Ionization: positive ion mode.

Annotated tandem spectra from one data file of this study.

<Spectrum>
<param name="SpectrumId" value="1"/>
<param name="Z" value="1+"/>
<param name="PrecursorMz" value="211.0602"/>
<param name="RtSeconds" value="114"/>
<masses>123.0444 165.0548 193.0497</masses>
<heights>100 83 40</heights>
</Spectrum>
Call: C10H11O5+; most likely C10H10O5 as [M+H]+. No structure assigned. Confidence 0.99.
Fragment ions: 123.0444 = C7H7O2+ (loss of C3H4O3) | 165.0548 = C9H9O3+ (loss of CH2O2) | 193.0497 = C10H9O4+ (loss of H2O)
Candidates for C10H10O5 [M+H]+, with the chance of each: Curvulinic acid, CC(=O)c1c(O)cc(O)cc1CC(=O)O (15%) | 2-(4-hydroxyphenyl)butanedioic acid, O=C(O)CC(C(=O)O)c1ccc(O)cc1 (in silico) (5%) | other (80%)

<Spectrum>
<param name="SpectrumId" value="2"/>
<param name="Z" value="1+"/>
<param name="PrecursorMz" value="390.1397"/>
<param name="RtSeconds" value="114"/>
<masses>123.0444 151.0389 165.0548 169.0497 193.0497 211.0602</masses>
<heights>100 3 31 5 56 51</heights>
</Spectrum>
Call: C16H24NO10+; most likely C16H20O10 as [M+NH4]+. No structure assigned. Confidence 0.99.
Fragment ions: 123.0444 = C7H7O2+ | 165.0548 = C9H9O3+ | 169.0497 = C8H9O4+ | 193.0497 = C10H9O4+ | 211.0602 = C10H11O5+

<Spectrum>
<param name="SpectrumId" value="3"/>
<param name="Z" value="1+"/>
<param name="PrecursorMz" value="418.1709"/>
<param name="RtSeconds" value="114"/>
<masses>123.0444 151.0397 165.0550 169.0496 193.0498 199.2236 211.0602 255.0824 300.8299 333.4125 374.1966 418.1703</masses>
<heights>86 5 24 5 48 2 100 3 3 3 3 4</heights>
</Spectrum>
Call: Best ion formula, uncertain: C18H28NO10+. Confidence 0.67.
Fragment ions: 123.0444 = C7H7O2+ | 151.0397 = C8H7O3+ | 165.0550 = C9H9O3+ | 169.0496 = C8H9O4+ | 193.0498 = C10H9O4+ | 211.0602 = C10H11O5+ | 418.1703 = precursor

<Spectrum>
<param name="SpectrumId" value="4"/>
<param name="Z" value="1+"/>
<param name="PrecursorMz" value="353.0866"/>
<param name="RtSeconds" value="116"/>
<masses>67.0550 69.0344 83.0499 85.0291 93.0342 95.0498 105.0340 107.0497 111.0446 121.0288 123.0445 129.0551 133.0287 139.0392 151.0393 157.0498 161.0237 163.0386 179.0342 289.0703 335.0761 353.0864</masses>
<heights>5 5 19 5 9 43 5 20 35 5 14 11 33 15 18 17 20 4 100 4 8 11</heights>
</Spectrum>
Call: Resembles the [M+H-H2O]+ spectrum of Chlorogenic Acid (O=C(C=Cc1ccc(O)c(O)c1)OC1CC(O)(C(=O)O)CC(O)C1O, m/z 337.0918); the precursor differs by +O. That gives C16H17O9+. The scaffold is a hypothesis.
Fragment ions: 67.0550 = C5H7+ | 83.0499 = C5H7O+ | 95.0498 = C6H7O+ | 105.0340 = C7H5O+ | 107.0497 = C7H7O+ | 111.0446 = C6H7O2+ | 121.0288 = C7H5O2+ | 123.0445 = C7H7O2+ | 133.0287 = C8H5O2+ | 151.0393 = C8H7O3+ | 161.0237 = C9H5O3+ | 163.0386 = C9H7O3+ | 179.0342 = C9H7O4+ | 353.0864 = precursor

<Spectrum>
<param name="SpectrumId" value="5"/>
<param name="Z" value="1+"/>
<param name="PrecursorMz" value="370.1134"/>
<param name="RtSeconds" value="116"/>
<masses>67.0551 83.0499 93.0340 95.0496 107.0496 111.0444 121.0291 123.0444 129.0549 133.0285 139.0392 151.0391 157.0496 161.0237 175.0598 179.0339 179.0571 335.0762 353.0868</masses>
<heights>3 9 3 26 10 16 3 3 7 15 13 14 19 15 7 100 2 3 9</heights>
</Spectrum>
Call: The ion is C16H20NO9+. Confidence 1.00.
Fragment ions: 83.0499 = C5H7O+ | 95.0496 = C6H7O+ | 107.0496 = C7H7O+ | 111.0444 = C6H7O2+ | 129.0549 = C6H9O3+ | 133.0285 = C8H5O2+ | 139.0392 = C7H7O3+ | 151.0391 = C8H7O3+ | 157.0496 = C7H9O4+ | 161.0237 = C9H5O3+ | 175.0598 = C7H11O5+ | 179.0339 = C9H7O4+ | 353.0868 = C16H17O9+ (loss of NH3)

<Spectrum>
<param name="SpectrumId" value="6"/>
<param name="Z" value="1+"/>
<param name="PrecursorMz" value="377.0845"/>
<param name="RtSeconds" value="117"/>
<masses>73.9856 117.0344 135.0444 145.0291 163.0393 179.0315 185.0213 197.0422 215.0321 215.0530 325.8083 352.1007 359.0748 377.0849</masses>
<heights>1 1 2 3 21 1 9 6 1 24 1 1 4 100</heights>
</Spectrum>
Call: C16H18O9, seen as [M+Na]+. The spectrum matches Chlorogenic Acid, O=C(C=Cc1ccc(O)c(O)c1)OC1CC(O)(C(=O)O)CC(O)C1O (MSI level 2).
Fragment ions: 163.0393 = C9H7O3+ caffeoyl acylium | 179.0315 = C7H8NaO4+ | 185.0213 = C9H6NaO3+ | 197.0422 = C7H10NaO5+ | 215.0530 = C7H12NaO6+ | 359.0748 = C16H16NaO8+ (loss of H2O) | 377.0849 = precursor

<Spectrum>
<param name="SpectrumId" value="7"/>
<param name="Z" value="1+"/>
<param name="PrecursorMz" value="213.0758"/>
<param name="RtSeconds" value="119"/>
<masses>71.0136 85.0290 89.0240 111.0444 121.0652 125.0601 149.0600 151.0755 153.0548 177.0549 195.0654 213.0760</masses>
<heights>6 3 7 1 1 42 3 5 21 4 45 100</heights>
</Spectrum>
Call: C10H13O5+; most likely C10H12O5 as [M+H]+. No structure assigned. Confidence 0.95.
Fragment ions: 71.0136 = C3H3O2+ | 85.0290 = C4H5O2+ | 89.0240 = C3H5O3+ | 125.0601 = C7H9O2+ (loss of C3H4O3) | 149.0600 = C9H9O2+ (loss of CH2O2 + H2O) | 151.0755 = C9H11O2+ (loss of CH2O3) | 153.0548 = C8H9O3+ (loss of C2H4O2) | 177.0549 = C10H9O3+ (loss of 2 H2O) | 195.0654 = C10H11O4+ (loss of H2O) | 213.0760 = precursor
Candidates for C10H12O5 [M+H]+, with the chance of each: Cc1cc(=O)cc(CC(O)CC(=O)O)o1 (in silico) (7%) | 3-(3-methylfuran-2-yl)pentanedioic acid, Cc1ccoc1C(CC(=O)O)CC(=O)O (4%) | other (89%)

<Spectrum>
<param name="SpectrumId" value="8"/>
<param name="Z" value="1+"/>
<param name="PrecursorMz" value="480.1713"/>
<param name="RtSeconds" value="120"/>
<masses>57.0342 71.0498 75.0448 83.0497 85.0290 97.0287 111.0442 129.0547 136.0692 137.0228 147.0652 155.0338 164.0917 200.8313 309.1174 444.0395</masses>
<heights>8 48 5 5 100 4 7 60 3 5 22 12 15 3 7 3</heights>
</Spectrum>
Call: C19H30NO13+; most likely C19H26O13 as [M+NH4]+. No structure assigned. Confidence 1.00.
Fragment ions: 57.0342 = C3H5O+ | 71.0498 = C4H7O+ | 75.0448 = C3H7O2+ | 83.0497 = C5H7O+ | 85.0290 = C4H5O2+ | 111.0442 = C6H7O2+ | 129.0547 = C6H9O3+ | 137.0228 = C7H5O3+ | 147.0652 = C6H11O4+ | 155.0338 = C7H7O4+ | 164.0917 = C6H14NO4+
